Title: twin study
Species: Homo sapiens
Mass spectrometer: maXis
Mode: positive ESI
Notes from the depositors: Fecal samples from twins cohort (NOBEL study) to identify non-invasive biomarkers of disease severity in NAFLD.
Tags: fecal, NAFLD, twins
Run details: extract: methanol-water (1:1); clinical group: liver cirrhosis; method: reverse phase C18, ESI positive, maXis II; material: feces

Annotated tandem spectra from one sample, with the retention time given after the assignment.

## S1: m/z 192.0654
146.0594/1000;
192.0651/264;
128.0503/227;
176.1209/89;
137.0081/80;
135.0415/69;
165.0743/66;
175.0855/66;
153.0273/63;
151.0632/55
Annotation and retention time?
C10H10NO3+; most likely C10H9NO3 as [M+H]+. No structure assigned. Estimated probability 0.97. Eluted at 2.31 min.
Peaks:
146.0594 = C9H8NO+ (loss of CH2O2)
192.0651 = precursor
Structure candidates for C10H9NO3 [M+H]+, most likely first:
(2-oxo-2,3-dihydro-1H-indol-3-yl)acetic acid, O=C(O)CC1C(O)=Nc2ccccc21: 35%
2-(3-hydroxy-2H-isoindol-1-yl)acetic acid, O=C(O)Cc1[nH]c(O)c2ccccc12: 5%
not listed: 60%

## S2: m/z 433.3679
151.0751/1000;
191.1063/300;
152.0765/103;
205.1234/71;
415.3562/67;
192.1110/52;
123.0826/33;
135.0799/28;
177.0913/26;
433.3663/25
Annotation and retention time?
C28H49O3+; most likely C28H48O3 as [M+H]+. No structure assigned. Likely class: Prenol lipids. Estimated probability 0.93. Eluted at 7.31 min.
Peaks:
151.0751 = C9H11O2+
191.1063 = C12H15O2+
415.3562 = C28H47O2+ (loss of H2O)
433.3663 = precursor
Structure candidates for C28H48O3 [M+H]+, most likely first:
13'-Hydroxy-gamma-tocopherol, Cc1c(O)cc2c(c1C)OC(C)(CCCC(C)CCCC(C)CCCC(C)CO)CC2: 30%
Cc1cc(O)c(C)c2c1OC(C)(CCCC(C)CCCC(C)CCCC(C)CO)CC2 (in silico): 4%
not listed: 66%

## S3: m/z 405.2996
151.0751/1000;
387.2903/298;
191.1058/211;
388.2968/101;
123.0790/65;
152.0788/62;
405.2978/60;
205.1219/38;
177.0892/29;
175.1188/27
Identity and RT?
Ion formula C25H41O4+; adduct and structure open. Estimated probability 1.00. Eluted at 5.97 min.
Peaks:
123.0790 = C8H11O+
151.0751 = C9H11O2+
191.1058 = C12H15O2+
387.2903 = C25H39O3+ (loss of H2O)
388.2968 = C25H40O3+•
405.2978 = precursor

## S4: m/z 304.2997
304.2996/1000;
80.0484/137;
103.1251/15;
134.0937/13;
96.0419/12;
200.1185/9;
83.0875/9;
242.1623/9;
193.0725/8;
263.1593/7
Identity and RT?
Ion formula C21H38N+; adduct and structure open. Estimated probability 1.00. Eluted at 5.74 min.
Peaks:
80.0484 = C5H6N+
304.2996 = precursor

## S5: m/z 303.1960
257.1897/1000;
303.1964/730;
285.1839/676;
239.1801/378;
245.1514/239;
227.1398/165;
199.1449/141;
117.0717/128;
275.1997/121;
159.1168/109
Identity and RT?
Ion formula C19H27O3+; adduct and structure open. Estimated probability 0.99. Eluted at 2.98 min.
Peaks:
159.1168 = C12H15+
245.1514 = C16H21O2+ (loss of C3H6O)
257.1897 = C18H25O+ (loss of CH2O2)
275.1997 = C18H27O2+ (loss of CO)
285.1839 = C19H25O2+ (loss of H2O)
303.1964 = precursor
Structure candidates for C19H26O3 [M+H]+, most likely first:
CC1(C(=O)O)CCCC2(C)C3=CCC4CC3(CCC12)CC4=O: 16%
CC12CCCC3(COC1=O)C1CCC4CC1(CCC23)CC4=O: 8%
not listed: 76%

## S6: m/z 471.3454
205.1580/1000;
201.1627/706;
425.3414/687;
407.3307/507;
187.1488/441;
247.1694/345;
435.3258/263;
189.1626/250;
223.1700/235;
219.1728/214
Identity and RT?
Ion formula C30H47O4+; adduct and structure open. Estimated probability 1.00. Eluted at 4.05 min.
Peaks:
189.1626 = C14H21+
201.1627 = C15H21+
205.1580 = C14H21O+
219.1728 = C15H23O+
247.1694 = C16H23O2+
407.3307 = C29H43O+ (loss of CH2O2 + H2O)
425.3414 = C29H45O2+ (loss of CH2O2)
435.3258 = C30H43O2+ (loss of 2 H2O)

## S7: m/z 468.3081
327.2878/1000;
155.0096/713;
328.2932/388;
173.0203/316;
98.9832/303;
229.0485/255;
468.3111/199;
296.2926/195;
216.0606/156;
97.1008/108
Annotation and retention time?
lysophosphatidylethanolamine; LPE 17:0; C22H46NO7P; [M+H]+. The spectrum gives chain length, not branching or attachment site. Eluted at 5.07 min.
Peaks:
97.1008 = C7H13+
98.9832 = H4O4P+
155.0096 = C3H8O5P+
173.0203 = C3H10O6P+
296.2926 = C19H38NO+
327.2878 = C20H39O3+
468.3111 = precursor

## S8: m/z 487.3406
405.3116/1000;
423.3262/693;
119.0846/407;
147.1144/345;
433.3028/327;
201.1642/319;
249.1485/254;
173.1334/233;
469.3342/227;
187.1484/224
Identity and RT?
Ion formula C30H47O5+; adduct and structure open. Likely class: Prenol lipids. Estimated probability 1.00. Eluted at 4.55 min.
Peaks:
119.0846 = C9H11+
187.1484 = C14H19+
201.1642 = C15H21+
249.1485 = C15H21O3+
405.3116 = C29H41O+ (loss of CH6O4)
423.3262 = C29H43O2+ (loss of CH2O2 + H2O)

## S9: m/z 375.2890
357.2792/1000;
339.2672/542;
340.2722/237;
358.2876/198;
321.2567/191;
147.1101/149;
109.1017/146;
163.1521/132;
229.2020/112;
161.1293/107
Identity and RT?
Ion formula C24H39O3+; adduct and structure open. Estimated probability 1.00. Eluted at 3.89 min.
Peaks:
109.1017 = C8H13+
321.2567 = C24H33+ (loss of 3 H2O)
339.2672 = C24H35O+ (loss of 2 H2O)
357.2792 = C24H37O2+ (loss of H2O)
358.2876 = C24H38O2+•

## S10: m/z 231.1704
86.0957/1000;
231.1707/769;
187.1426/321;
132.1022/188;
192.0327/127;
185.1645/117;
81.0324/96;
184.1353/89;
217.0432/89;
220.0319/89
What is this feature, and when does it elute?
C11H23N2O3+; most likely C11H22N2O3 as [M+H]+. No structure assigned. Estimated probability 0.90. Eluted at 0.66 min.
Peaks:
81.0324 = C5H5O+
86.0957 = C5H12N+
132.1022 = C6H14NO2+ (loss of C5H9NO)
185.1645 = C10H21N2O+ (loss of CH2O2)
187.1426 = C9H19N2O2+ (loss of C2H4O)
231.1707 = precursor
